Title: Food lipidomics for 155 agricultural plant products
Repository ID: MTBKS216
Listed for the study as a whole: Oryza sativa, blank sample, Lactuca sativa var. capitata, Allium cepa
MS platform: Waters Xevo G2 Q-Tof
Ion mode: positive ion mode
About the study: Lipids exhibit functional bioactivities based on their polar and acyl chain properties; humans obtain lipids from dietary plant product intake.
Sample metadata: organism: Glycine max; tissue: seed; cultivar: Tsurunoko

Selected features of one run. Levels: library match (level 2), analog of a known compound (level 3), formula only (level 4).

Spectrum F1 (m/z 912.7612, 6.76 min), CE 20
109.1017 6 C8H13+
133.1008 5 C10H13+
135.1186 4
147.1155 5
161.1334 4 C12H17+
163.1506 4
241.1959 11 C18H25+
259.2045 25 C18H27O+
261.2209 11 C18H29O+
263.2352 6 C18H31O+
315.2331 7 C21H31O2+
317.2461 4 C21H33O2+
337.2716 10 C21H37O3+
339.2826 4
339.2971 4
595.4711 26 C39H63O4+
596.4722 14
597.4841 31 C39H65O4+
598.4827 9 C38H64NO4+
598.5048 5 C35H68NO6+
599.5008 80 C39H67O4+
600.5032 22
601.5135 27
602.5206 12
613.4835 5 C39H65O5+
615.4978 4 C39H67O5+
616.4996 4
617.4743 4 C38H65O6+
877.7236 100 C57H97O6+ (loss of H2O + NH3)
878.7278 62 C56H96NO6+ (loss of CH6O)
879.7365 75 C56H97NO6+•
880.7059 4
880.7458 21
Assignment: The ion is C57H102NO7+. Likely class: Glycerolipids. Estimated probability 0.99.

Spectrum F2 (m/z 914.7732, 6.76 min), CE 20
109.1026 5
135.1175 7 C10H15+
163.1508 4
245.2252 4 C18H29+
259.2052 10 C18H27O+
261.2213 10 C18H29O+
263.2368 8 C18H31O+
337.2659 4
337.2802 6
595.4758 6
596.4741 11
597.4885 19 C39H65O4+
598.4921 15 C39H66O4+•
599.5029 98 C39H67O4+
600.5053 52
601.5127 23
602.5190 13
603.5314 5 C39H71O4+
861.7241 5
877.7256 13
878.7245 54
879.7379 100 C57H99O6+ (loss of H2O + NH3)
880.7424 59 C56H98NO6+ (loss of CH6O)
881.7430 20
Assignment: The ion is C57H104NO7+. Likely class: Glycerolipids. Estimated probability 1.00.

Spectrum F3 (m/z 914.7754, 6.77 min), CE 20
121.1017 5 C9H13+
261.2207 7 C18H29O+
263.2362 5 C18H31O+
337.2734 11 C21H37O3+
339.2861 4
525.4680 5 C36H61O2+
595.4667 5
596.4682 5
597.4836 13 C39H65O4+
598.4907 10
599.5027 100 C39H67O4+
600.5048 45
601.5157 22 C39H69O4+
602.5199 10
878.7266 22
879.7398 99 C57H99O6+ (loss of H2O + NH3)
880.7438 66 C56H98NO6+ (loss of CH6O)
881.7472 24
Assignment: The ion is C57H104NO7+. Likely class: Glycerolipids. Estimated probability 1.00.

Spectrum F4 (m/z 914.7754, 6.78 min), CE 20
149.1311 4
259.2024 5
261.2231 6 C18H29O+
263.2330 9
337.2727 9 C21H37O3+
338.2747 4
597.4857 16 C39H65O4+
598.4918 9
599.4990 100 C39H67O4+
600.5042 45
601.5156 23 C39H69O4+
602.5123 6 C38H68NO4+
878.7238 16
879.7363 92
880.7415 66 C56H98NO6+ (loss of CH6O)
881.7422 18
Assignment: The ion is C57H104NO7+. Likely class: Glycerolipids. Estimated probability 1.00.

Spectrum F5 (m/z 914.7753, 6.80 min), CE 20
261.2224 7 C18H29O+
263.2347 7
337.2743 10 C21H37O3+
597.4869 14 C39H65O4+
598.4872 7 C38H64NO4+
599.5009 100 C39H67O4+
600.5026 45
601.5097 21 C38H67NO4+•
602.5159 6
617.5108 6 C39H69O5+
861.7354 4 C57H97O5+ (loss of 2 H2O + NH3)
878.7221 8
879.7376 89 C57H99O6+ (loss of H2O + NH3)
880.7405 68 C56H98NO6+ (loss of CH6O)
881.7438 21
Assignment: The ion is C57H104NO7+. Likely class: Glycerolipids. Estimated probability 1.00.

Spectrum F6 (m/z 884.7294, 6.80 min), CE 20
107.0812 15
109.0983 25
117.0658 20
133.1006 13 C10H13+
147.1184 13
159.1163 17 C12H15+
219.1764 19
239.2432 11
241.1971 10
243.2109 10 C18H27+
245.2369 10
259.2017 29
277.2163 13 C18H29O2+
553.4016 10
571.4619 11 C36H61NO4+•
573.4875 100 C37H65O4+
574.4796 16
574.5018 19 C33H68NO6+
575.5045 29 C37H67O4+
587.4560 20 C36H61NO5+•
587.4882 10 C34H67O7+
588.4654 12 C36H62NO5+
589.4655 38
589.4969 34
590.4733 11
590.4982 27 C33H68NO7+
593.4561 11
597.4863 11 C39H65O4+
611.4673 63 C39H63O5+
612.4603 46 C38H62NO5+
613.4705 27 C38H63NO5+•
614.4816 11 C38H64NO5+
849.7017 25 C55H93O6+ (loss of H2O + NH3)
850.7006 22 C55H94O6+•
868.7150 15 C55H96O7+•
884.7180 13
Assignment: The ion is C55H98NO7+. Likely class: Glycerolipids. Estimated probability 0.97.

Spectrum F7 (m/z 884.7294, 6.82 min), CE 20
107.0874 7
121.1030 10
131.0820 7
133.1044 10
145.1058 14
148.1195 9
149.1330 10 C11H17+
159.1170 8 C12H15+
205.1555 9
259.2053 34 C18H27O+
260.2180 8
261.2222 10 C18H29O+
277.2154 17 C18H29O2+
553.4183 8
571.4675 12
573.4891 100 C37H65O4+
574.4808 20 C36H64NO4+
574.5033 15 C33H68NO6+
575.4984 17
587.4602 12
589.4789 44 C37H65O5+
589.5048 14 C34H69O7+
590.4744 18 C36H64NO5+
590.5038 11 C41H66O2+•
593.4641 11 C35H63NO6+•
611.4663 65 C39H63O5+
612.4294 7
612.4609 21 C38H62NO5+
612.4933 8
613.4795 16 C39H65O5+
849.6938 26 C55H93O6+ (loss of H2O + NH3)
850.6604 9
850.7098 11 C55H94O6+•
867.7043 8 C55H95O7+ (loss of NH3)
868.7187 9
884.7286 9 C55H98NO7+ (precursor)
Assignment: The ion is C55H98NO7+. Likely class: Glycerolipids. Estimated probability 1.00.

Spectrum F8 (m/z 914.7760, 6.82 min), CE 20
261.2185 7
263.2379 5 C18H31O+
337.2750 7 C21H37O3+
597.4772 13 C38H63NO4+•
597.4999 7
598.4886 10
599.5027 98 C39H67O4+
600.5014 46 C38H66NO4+
601.5166 26 C39H69O4+
602.5265 5
617.5009 5
879.7379 100 C57H99O6+ (loss of H2O + NH3)
880.7432 59 C56H98NO6+ (loss of CH6O)
881.7479 21
Assignment: The ion is C57H104NO7+. Likely class: Glycerolipids. Estimated probability 1.00.

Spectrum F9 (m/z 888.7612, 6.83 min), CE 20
135.1197 5
243.2077 6
260.1960 5
261.2218 23 C18H29O+
262.2187 4
317.2436 4
337.2771 4
573.4781 41 C36H63NO4+•
574.4875 18
575.4991 33 C37H67O4+
576.5005 13
597.4858 36
598.4772 8
598.5034 7 C35H68NO6+
599.4995 29 C39H67O4+
600.5048 12
601.5108 4
853.7224 100 C55H97O6+ (loss of H2O + NH3)
854.7241 61 C54H96NO6+ (loss of CH6O)
855.7307 16 C54H97NO6+•
855.7672 4
856.7094 6
Assignment: The ion is C55H102NO7+. Likely class: Glycerolipids. Estimated probability 0.98.

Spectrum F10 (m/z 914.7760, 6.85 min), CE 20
121.1028 5
261.2216 6 C18H29O+
263.2348 5
337.2703 7
597.4800 18
597.5063 5 C36H69O6+
598.4938 9
599.5031 82 C39H67O4+
600.5103 40 C39H68O4+•
601.5129 26
602.5116 4
617.5099 4 C39H69O5+
861.7205 4
879.7416 100 C57H99O6+ (loss of H2O + NH3)
880.7460 74 C57H100O6+•
881.7488 21
Assignment: The ion is C57H104NO7+. Likely class: Glycerolipids. Estimated probability 1.00.

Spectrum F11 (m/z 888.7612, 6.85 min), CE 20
121.0988 6
149.1310 6
243.2134 7
261.2206 22 C18H29O+
313.2743 5 C19H37O3+
317.2432 9
337.2738 7 C21H37O3+
523.4464 5
573.4865 39 C37H65O4+
574.4866 16 C36H64NO4+
575.4992 27 C37H67O4+
576.4984 11 C36H66NO4+
597.4874 35
598.4949 17 C39H66O4+•
599.5022 33 C39H67O4+
600.4865 7 C34H66NO7+
600.5131 9
601.5125 4
835.7180 6 C55H95O5+ (loss of 2 H2O + NH3)
853.7258 100 C55H97O6+ (loss of H2O + NH3)
854.7279 64 C54H96NO6+ (loss of CH6O)
855.7363 18 C54H97NO6+•
Assignment: The ion is C55H102NO7+. Likely class: Glycerolipids. Estimated probability 0.98.

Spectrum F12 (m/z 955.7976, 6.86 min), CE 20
109.0690 19
118.0942 23
137.0857 18
191.1406 20
293.1966 13 C14H29O6+
303.2387 33
306.2488 23
318.2357 13 C24H30+•
335.2460 67
349.2346 22 C16H33N2O6+
537.4011 12 C31H55NO6+•
579.5381 24
599.4976 16 C34H67N2O6+
613.4918 100 C38H65N2O4+
619.3542 17
627.4660 19 C39H63O6+
638.5331 26 C38H72NO6+
659.4933 16
663.4327 12
799.6364 25 C49H85NO7+•
853.7227 24
918.7209 14
921.7675 16 C58H101N2O6+ (loss of CH6O)
937.7338 23
953.7999 11
953.8636 11
Assignment: The ion is C59H107N2O7+. Another ion of the same compound would help confirm this. Estimated probability 0.93.

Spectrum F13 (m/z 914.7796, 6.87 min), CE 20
121.1016 5 C9H13+
261.2184 5
263.2388 5 C18H31O+
337.2763 5
597.4872 18 C39H65O4+
598.4929 13 C39H66O4+•
599.5013 74 C39H67O4+
600.5059 36
601.5127 25
602.5125 10
602.5324 4 C35H72NO6+
615.4945 10 C39H67O5+
879.7421 100 C57H99O6+ (loss of H2O + NH3)
880.7451 81 C56H98NO6+ (loss of CH6O)
881.7449 22
Assignment: The ion is C57H104NO7+. Likely class: Glycerolipids. Estimated probability 1.00.

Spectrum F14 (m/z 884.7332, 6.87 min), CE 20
107.0874 7
109.1002 6 C8H13+
121.1019 8 C9H13+
131.0835 4
135.1174 7 C10H15+
147.1175 5 C11H15+
149.1356 6
159.1167 4 C12H15+
161.1333 8 C12H17+
187.1495 5 C14H19+
239.2317 5
241.1969 6 C18H25+
243.2086 5
259.2032 18
259.2204 4
277.2203 17
313.2762 8
335.2550 4
520.4075 4
571.4753 7 C37H63O4+
573.4876 100 C37H65O4+
574.4919 45
575.4915 11
589.4838 44 C37H65O5+
590.4779 20 C36H64NO5+
593.4598 10
611.4644 66 C39H63O5+
612.4720 28 C39H64O5+•
613.4644 7
849.6933 27 C55H93O6+ (loss of H2O + NH3)
850.6993 11
867.7023 8
868.7092 5
884.7382 14 C55H98NO7+ (precursor)
Assignment: C55H94O7, [M+NH4]+: TG 52:6;O or an isomer (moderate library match). Belongs to triacylglycerol.

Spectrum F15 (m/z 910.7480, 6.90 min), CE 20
107.0857 6 C8H11+
109.1017 9 C8H13+
121.1012 9 C9H13+
123.1163 7 C9H15+
133.1016 6 C10H13+
135.1164 9 C10H15+
147.1164 9 C11H15+
149.1329 7 C11H17+
159.1160 6 C12H15+
161.1333 7 C12H17+
187.1474 5 C14H19+
259.2046 16
261.2192 10 C16H30NaO+
263.2350 9
277.2155 11
279.2297 6 C16H32NaO2+
337.2717 10
555.4393 7
595.4697 22 C37H64NaO4+
596.4743 9
597.4866 39
598.4888 15
599.5018 96
600.5057 43
601.5106 11
611.4692 6 C37H64NaO5+
613.4820 100
614.4850 49
615.4943 41
616.5005 14
875.7122 26
876.7136 18
877.7146 6
893.7246 12 C55H98NaO7+ (loss of NH3)
894.7237 9
910.7425 17 C55H101NNaO7+ (precursor)
Assignment: The ion is C55H101NNaO7+. Another ion of the same compound would help confirm this. Estimated probability 0.94.

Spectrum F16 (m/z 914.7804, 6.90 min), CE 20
109.1014 5 C8H13+
135.1186 5
243.2072 5
261.2195 12 C18H29O+
339.2891 5 C21H39O3+
597.4895 22 C39H65O4+
598.4844 10 C38H64NO4+
598.5120 4
599.5027 53 C39H67O4+
600.5078 28 C39H68O4+•
601.5148 25 C39H69O4+
602.5212 9
614.4803 5 C38H64NO5+
615.4749 6
615.5043 4
616.4930 7 C38H66NO5+
879.7438 100 C57H99O6+ (loss of H2O + NH3)
880.7464 72 C57H100O6+•
881.7516 22
Assignment: The ion is C57H104NO7+. Likely class: Glycerolipids. Estimated probability 0.98.

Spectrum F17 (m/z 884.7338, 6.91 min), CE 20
107.0849 7 C8H11+
109.0984 8
109.1053 11
119.0836 7
121.1013 10 C9H13+
123.1156 8
132.0887 8
133.1036 8
134.0969 9
135.1141 15
159.1124 8
185.1275 7
189.1187 8
259.2037 22
261.2199 10 C18H29O+
277.2160 12 C18H29O2+
313.2689 11
313.2881 6 C23H37+
335.2583 6 C21H35O3+
573.4473 13 C36H61O5+
573.4886 100 C37H65O4+
574.4838 42 C36H64NO4+
575.4952 10
589.4838 53 C37H65O5+
590.4844 21
591.4905 10
593.4510 13
611.4666 79 C39H63O5+
612.4611 42 C38H62NO5+
613.4854 7 C39H65O5+
849.7025 13 C55H93O6+ (loss of H2O + NH3)
850.6892 6 C54H92NO6+ (loss of CH6O)
867.6926 6
867.7257 6
868.7080 9 C54H94NO7+ (loss of CH4)
884.7263 13 C55H98NO7+ (precursor)
Assignment: The ion is C55H98NO7+. Likely class: Glycerolipids. Estimated probability 1.00.

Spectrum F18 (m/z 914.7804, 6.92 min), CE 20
135.1157 5 C10H15+
243.2110 5 C18H27+
261.2192 16
263.2414 4
317.2460 4 C21H33O2+
337.2714 6 C21H37O3+
339.2853 4
597.4871 32 C39H65O4+
598.4908 15
599.5042 46 C39H67O4+
600.5068 22
601.5151 25 C39H69O4+
602.5178 11
614.4820 6 C38H64NO5+
615.4918 9
616.4980 7 C38H66NO5+
617.5115 6 C39H69O5+
879.7417 100 C57H99O6+ (loss of H2O + NH3)
880.7460 76 C57H100O6+•
881.7508 23
Assignment: The ion is C57H104NO7+. Likely class: Glycerolipids. Estimated probability 1.00.
